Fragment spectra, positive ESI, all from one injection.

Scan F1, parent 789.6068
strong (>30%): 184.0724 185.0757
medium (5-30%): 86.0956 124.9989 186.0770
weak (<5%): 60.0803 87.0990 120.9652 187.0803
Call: No annotation. Eluted at 15.2 min.

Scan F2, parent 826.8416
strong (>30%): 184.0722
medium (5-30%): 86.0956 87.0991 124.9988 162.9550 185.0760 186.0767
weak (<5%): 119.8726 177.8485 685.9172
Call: Unknown. Eluted at 15.2 min.

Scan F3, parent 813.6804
strong (>30%): 184.0725 [C5H15NO4P+]
medium (5-30%): 86.0956 [C5H12N+] 124.9990 [C2H6O4P+] 185.0758 186.0771
weak (<5%): 60.0803 71.0722 87.0991 104.1062
Call: [M+H]+ of SM 42:2;O2, C47H93N2O6P (rule-based lipid annotation). Only the total of carbons and double bonds is known. Eluted at 15.2 min.

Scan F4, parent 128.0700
strong (>30%): 70.0645 [C4H8N+ (C2H2O2 lost)] 100.0749 [C5H10NO+ (CO lost)]
medium (5-30%): 82.0644 [C5H8N+ (CH2O2 lost)] 128.0699 [C6H10NO2+ precursor]
weak (<5%): 55.0412 55.0538 [C4H7+ (C2H3NO2 lost)] 68.0489 83.0722
Call: The ion is C6H10NO2+. Eluted at 15.3 min.
Possible structures for C6H9NO2 [M+H]+ (probability): 5,6,7,7a-tetrahydro-3H-pyrrolo[1,2-c][1,3]oxazol-1-one, O=C1OCN2CCCC12: 0.21 | not listed: 0.79

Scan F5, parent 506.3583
strong (>30%): 86.0958 [C5H12N+] 506.3575 [C26H53NO6P+ precursor]
medium (5-30%): 57.0695 [C4H9+] 71.0724 71.0850 [C5H11+] 124.9990 [C2H6O4P+] 163.0145 [C5H8O4P+] 181.0251 [C5H10O5P+] 184.0722 [C5H15NO4P+] 447.2842 [C23H44O6P+ (C3H9N lost)]
weak (<5%): 81.0694 83.0850 85.1006 [C6H13+] 95.0848 97.1004 311.2938
Call: The ion is C26H53NO6P+. Likely class: Glycerophospholipids. Eluted at 15.3 min.

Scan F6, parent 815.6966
strong (>30%): 184.0725 [C5H15NO4P+]
medium (5-30%): 86.0956 [C5H12N+] 124.9990 [C2H6O4P+]
weak (<5%): 60.0804 71.0723 147.9971 229.2061 384.9734 502.3210
Call: Lipid: SM 42:1;O2 (C47H95N2O6P, [M+H]+). Eluted at 15.3 min.

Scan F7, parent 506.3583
strong (>30%): 86.0955 [C5H12N+] 163.0142 [C5H8O4P+]
medium (5-30%): 57.0692 [C4H9+] 71.0723 71.0849 [C5H11+] 87.0989 95.0845 [C7H11+] 124.9986 [C2H6O4P+] 164.0174 181.0249 [C5H10O5P+] 184.0722 [C5H15NO4P+] 448.2900
weak (<5%): 85.1005 [C6H13+] 86.9444 173.9494 360.9407 377.3600 456.2199 494.1920
Call: The ion is C26H53NO6P+. Likely class: Glycerophospholipids. Eluted at 15.3 min.

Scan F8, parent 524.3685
strong (>30%): 104.1061 [C5H14NO+] 184.0724 [C5H15NO4P+]
medium (5-30%): 86.0956 [C5H12N+] 124.9989 [C2H6O4P+] 524.3711 [C26H55NO7P+ precursor]
weak (<5%): 60.0802 [C3H10N+] 341.3043 506.3615
Call: Fragments are those of a lysophosphatidylcholine. Mass fits LPC 18:0, C26H54NO7P, as [M+H]+. Eluted at 15.3 min.

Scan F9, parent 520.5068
strong (>30%): 184.0723 264.2675 [C18H34N+]
medium (5-30%): 86.0955 104.1065 167.0547 252.2662 [C17H34N+] 280.2630 299.0615 300.0612 344.9777 502.4971 520.5096 [C34H66NO2+ precursor]
weak (<5%): 57.0695 67.0535 73.0460 81.0693 83.0849 91.0566 185.0767 282.2793 301.0591 396.7460
Call: Head-group and chain ions give ceramide: Cer 18:1;O2/16:0, C34H67NO3, [M+H-H2O]+. Eluted at 15.4 min.

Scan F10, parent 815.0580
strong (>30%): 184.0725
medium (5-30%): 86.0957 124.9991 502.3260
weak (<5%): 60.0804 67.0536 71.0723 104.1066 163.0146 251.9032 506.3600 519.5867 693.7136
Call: Unknown. Eluted at 15.4 min.

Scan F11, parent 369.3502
strong (>30%): 81.0691 [C6H9+] 95.0847 [C7H11+] 109.1003 [C8H13+] 135.1159 [C10H15+] 147.1158 [C11H15+] 161.1315 [C12H17+] 369.3501 [C27H45+ precursor]
medium (5-30%): 57.0694 [C4H9+] 67.0536 [C5H7+] 69.0693 [C5H9+] 71.0849 [C5H11+] 83.0848 [C6H11+] 93.0691 [C7H9+] 97.1003 [C7H13+] 107.0847 [C8H11+] 119.0846 [C9H11+] 121.1002 [C9H13+] 123.1159 [C9H15+] 133.1003 [C10H13+] 149.1314 [C11H17+] 175.1472 [C13H19+] 215.1778 [C16H23+]
Call: The ion is C27H45+. Likely class: Steroids and steroid derivatives. Eluted at 15.4 min.

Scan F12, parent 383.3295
strong (>30%): 97.0639 [C6H9O+] 109.0639 [C7H9O+]
medium (5-30%): 57.0693 [C4H9+] 67.0535 [C5H7+] 69.0695 [C5H9+] 81.0692 [C6H9+] 83.0485 [C5H7O+] 93.0690 [C7H9+] 95.0848 [C7H11+] 99.0147 109.1002 [C8H13+] 119.0846 [C9H11+] 121.1006 [C9H13+] 123.0800 [C8H11O+] 133.1006 [C10H13+] 135.1159 [C10H15+] 145.1000 [C11H13+] 149.1317 [C11H17+] 166.8481 215.1786 [C16H23+] 229.1954 367.3353
Call: The ion is C27H43O+. Likely class: Steroids and steroid derivatives. Eluted at 15.4 min.
Possible structures for C27H42O [M+H]+ (probability): CC(C)=CCCC(C)C1CCC2C3CC=C4CC(=O)CCC4(C)C3CCC12C: 0.30 | CCC(C)C=CC(C)C1CCC2C3CCC4=CC(=O)CCC4(C)C3CCC12C: 0.06 | not listed: 0.64

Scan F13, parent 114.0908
strong (>30%): 114.0903 [C6H12NO+ precursor]
medium (5-30%): 54.0333 [C3H4N+ (C3H8O lost)] 55.0175 [C3H3O+ (C3H9N lost)] 55.0538 [C4H7+ (C2H5NO lost)] 56.0490 [C3H6N+ (C3H6O lost)] 68.0489 [C4H6N+ (C2H6O lost)] 69.0693 [C5H9+ (CH3NO lost)] 70.0645 [C4H8N+ (C2H4O lost)] 71.0485 [C4H7O+ (C2H5N lost)] 72.0437 [C3H6NO+ (C3H6 lost)] 79.0537 [C6H7+ (H2O + NH3 lost)] 82.0281 84.0800 [C5H10N+ (CH2O lost)] 86.0592 [C4H8NO+ (C2H4 lost)] 86.0705 96.0802 [C6H10N+ (H2O lost)]
weak (<5%): 51.9396 58.0648 [C3H8N+ (C3H4O lost)] 69.0328 [C4H5O+ (C2H7N lost)]
Call: The ion is C6H12NO+. Eluted at 15.4 min.

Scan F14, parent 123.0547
strong (>30%): 80.0488 [C5H6N+ (HNCO lost)] 123.0544 [C6H7N2O+ precursor]
medium (5-30%): 53.0382 [C4H5+ (C2H2N2O lost)] 58.9322 59.9297 60.9375 67.0536 [C5H7+ (CN2O lost)] 77.9401 81.0692 95.9506 96.0436 [C5H6NO+ (HCN lost)] 106.9427 108.9583 109.9661 120.9582
weak (<5%): 55.0538 78.9479 79.0536 95.0483 95.0847 96.9584 106.0278
Call: Nicotinamide, NC(=O)c1cccnc1; C6H6N2O, [M+H]+. No standard was run. Likely class: Pyridines and derivatives. Eluted at 15.4 min.
Possible structures for C6H6N2O [M+H]+ (probability): Nicotinamide, NC(=O)c1cccnc1: 0.96 | not listed: 0.04

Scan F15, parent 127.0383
strong (>30%): 53.0381 [C4H5+ (C2H2O3 lost)] 55.0174 [C3H3O+ (C3H4O2 lost)] 127.0379 [C6H7O3+ precursor]
medium (5-30%): 55.0538 [C4H7+ (C2O3 lost)] 57.0330 [C3H5O+ (C3H2O2 lost)] 62.9285 67.0536 71.0484 [C4H7O+ (C2O2 lost)] 79.0534 81.0328 [C5H5O+ (CH2O2 lost)] 81.0692 83.0598 85.0279 [C4H5O2+ (C2H2O lost)] 85.0641 99.0432 [C5H7O2+ (CO lost)] 109.0274 [C6H5O2+ (H2O lost)] 113.0181
weak (<5%): 63.9269 69.0327 [C4H5O+ (C2H2O2 lost)] 99.0023 112.9990 118.8897
Call: The ion is C6H7O3+. Eluted at 15.4 min.

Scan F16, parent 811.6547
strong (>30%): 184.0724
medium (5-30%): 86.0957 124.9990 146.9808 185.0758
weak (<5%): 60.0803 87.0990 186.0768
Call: Unassigned. Eluted at 15.4 min.

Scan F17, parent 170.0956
strong (>30%): 92.0487 [C6H6N+ (C6H6 lost)] 93.0565 [C6H7N+•] 170.0955 [C12H12N+ precursor]
medium (5-30%): 65.0384 [C5H5+] 153.0690 [C12H9+ (NH3 lost)]
weak (<5%): 98.0595 99.9013 110.0590 124.0755
Call: The ion is C12H12N+. Likely class: Benzene and substituted derivatives. Eluted at 15.4 min.

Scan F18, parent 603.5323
strong (>30%): 57.0693 [C4H9+] 67.0535 [C5H7+] 69.0691 [C5H9+] 71.0847 [C5H11+] 81.0690 [C6H9+] 82.0723 83.0846 [C6H11+] 85.1002 [C6H13+] 95.0845 [C7H11+] 96.0878 109.1000 [C8H13+]
medium (5-30%): 55.0537 [C4H7+] 58.0726 68.0568 72.0881 79.0534 [C6H7+] 86.1036 93.0688 [C7H9+] 97.1001 [C7H13+] 110.1034 121.1000 [C9H13+] 123.1157 [C9H15+]
Call: The ion is C39H71O4+. Likely class: Glycerolipids. Eluted at 15.4 min.

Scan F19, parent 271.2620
strong (>30%): 55.0538 [C4H7+] 57.0694 [C4H9+] 69.0692 [C5H9+] 71.0849 [C5H11+]
medium (5-30%): 59.0487 [C3H7O+] 67.0536 [C5H7+] 71.0486 [C4H7O+] 71.9037 73.0643 [C4H9O+] 79.0534 [C6H7+] 81.0695 [C6H9+] 83.0847 [C6H11+] 85.1005 [C6H13+] 89.0591 95.0848 [C7H11+] 97.1007 [C7H13+] 103.0745 [C5H11O2+] 109.1006 [C8H13+] 117.0900 [C6H13O2+] 225.0406 243.0161 271.2618 [C17H35O2+ precursor]
Call: Ion C17H35O2+, likely [M+H]+ of C17H34O2; structure open. Likely class: Fatty Acyls. Eluted at 15.4 min.

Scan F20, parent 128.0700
strong (>30%): 70.0645 [C4H8N+ (C2H2O2 lost)] 100.0748 [C5H10NO+ (CO lost)]
medium (5-30%): 82.0644 [C5H8N+ (CH2O2 lost)] 128.0699 [C6H10NO2+ precursor]
weak (<5%): 55.0412 55.0538 [C4H7+ (C2H3NO2 lost)] 68.0489 83.0722
Call: The ion is C6H10NO2+. Eluted at 15.5 min.
Possible structures for C6H9NO2 [M+H]+ (probability): 5,6,7,7a-tetrahydro-3H-pyrrolo[1,2-c][1,3]oxazol-1-one, O=C1OCN2CCCC12: 0.21 | not listed: 0.79

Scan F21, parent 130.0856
strong (>30%): 55.0538 [C4H7+ (C2H5NO2 lost)] 84.0801 [C5H10N+ (CH2O2 lost)]
medium (5-30%): 56.0490 [C3H6N+ (C3H6O2 lost)] 57.0694 [C4H9+ (C2H3NO2 lost)] 67.0537 [C5H7+ (CH5NO2 lost)] 72.0801 [C4H10N+ (C2H2O2 lost)] 82.0644 [C5H8N+ (CH4O2 lost)] 84.0437 [C4H6NO+ (C2H6O lost)] 102.0905 [C5H12NO+ (CO lost)] 116.9710 130.0853 [C6H12NO2+ precursor]
weak (<5%): 57.9343 58.9421 70.0646 [C4H8N+ (C2H4O2 lost)] 88.1114 103.0535 115.0533 117.9787
Call: The ion is C6H12NO2+. Eluted at 15.5 min.

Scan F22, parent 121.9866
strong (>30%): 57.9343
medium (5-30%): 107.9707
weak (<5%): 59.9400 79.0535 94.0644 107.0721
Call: Unknown. Eluted at 15.5 min.

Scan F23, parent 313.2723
strong (>30%): 57.0330 [C3H5O+] 57.0693 [C4H9+] 71.0848 [C5H11+] 85.1003 [C6H13+] 313.2723 [C19H37O3+ precursor]
medium (5-30%): 55.0537 [C4H7+] 67.0535 [C5H7+] 69.0692 [C5H9+] 81.0691 [C6H9+] 83.0847 [C6H11+] 95.0846 [C7H11+] 97.1003 [C7H13+] 109.1003 [C8H13+] 283.0295 299.0606
weak (<5%): 89.0590 103.0744 123.1159 [C9H15+] 239.2360 257.2469 266.9981 300.0615
Call: [M+H-H2O]+ of MG 16:0, C19H38O4. Eluted at 15.5 min.

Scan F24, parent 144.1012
strong (>30%): 56.0490 [C3H6N+ (C4H8O2 lost)] 69.0693 [C5H9+ (C2H5NO2 lost)] 70.0645 [C4H8N+ (C3H6O2 lost)] 84.0437 [C4H6NO+ (C3H8O lost)] 88.0386 [C3H6NO2+ (C4H8 lost)] 98.0592 [C5H8NO+ (C2H6O lost)] 98.0956 [C6H12N+ (CH2O2 lost)]
medium (5-30%): 53.0382 [C4H5+ (C3H9NO2 lost)] 55.0538 [C4H7+ (C3H7NO2 lost)] 60.0440 [C2H6NO+ (C5H8O lost)] 68.0488 [C4H6N+ (C3H8O2 lost)] 84.0800 [C5H10N+ (C2H4O2 lost)] 86.0593 [C4H8NO+ (C3H6O lost)] 86.0956 [C5H12N+ (C2H2O2 lost)] 96.0436 [C5H6NO+ (C2H8O lost)] 115.0533 116.0610 116.1062 [C6H14NO+ (CO lost)] 116.9711 126.0538 129.9946 144.1011 [C7H14NO2+ precursor]
Call: The ion is C7H14NO2+. Eluted at 15.5 min.

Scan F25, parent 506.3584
strong (>30%): 86.0955 [C5H12N+] 163.0141 [C5H8O4P+] 506.3582 [C26H53NO6P+ precursor]
medium (5-30%): 57.0693 [C4H9+] 71.0721 71.0847 [C5H11+] 124.9987 [C2H6O4P+] 181.0247 [C5H10O5P+] 184.0720 [C5H15NO4P+] 250.2509 [C17H32N+] 447.2846 [C23H44O6P+ (C3H9N lost)]
weak (<5%): 56.0490 85.1004 [C6H13+] 95.0846 97.1000 311.2929
Call: The ion is C26H53NO6P+. Likely class: Glycerophospholipids. Eluted at 15.5 min.

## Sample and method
Species: Homo sapiens
Instrument: Orbitrap Fusion Lumos
Study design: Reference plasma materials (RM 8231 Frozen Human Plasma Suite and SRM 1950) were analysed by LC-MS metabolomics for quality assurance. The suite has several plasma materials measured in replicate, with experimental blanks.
Extract: cold ethanol protein precipitation
Material: plasma (NIST RM 8231 suite)
Method: C18 HSS T3, positive mode
Group: suite 2 material A
Study: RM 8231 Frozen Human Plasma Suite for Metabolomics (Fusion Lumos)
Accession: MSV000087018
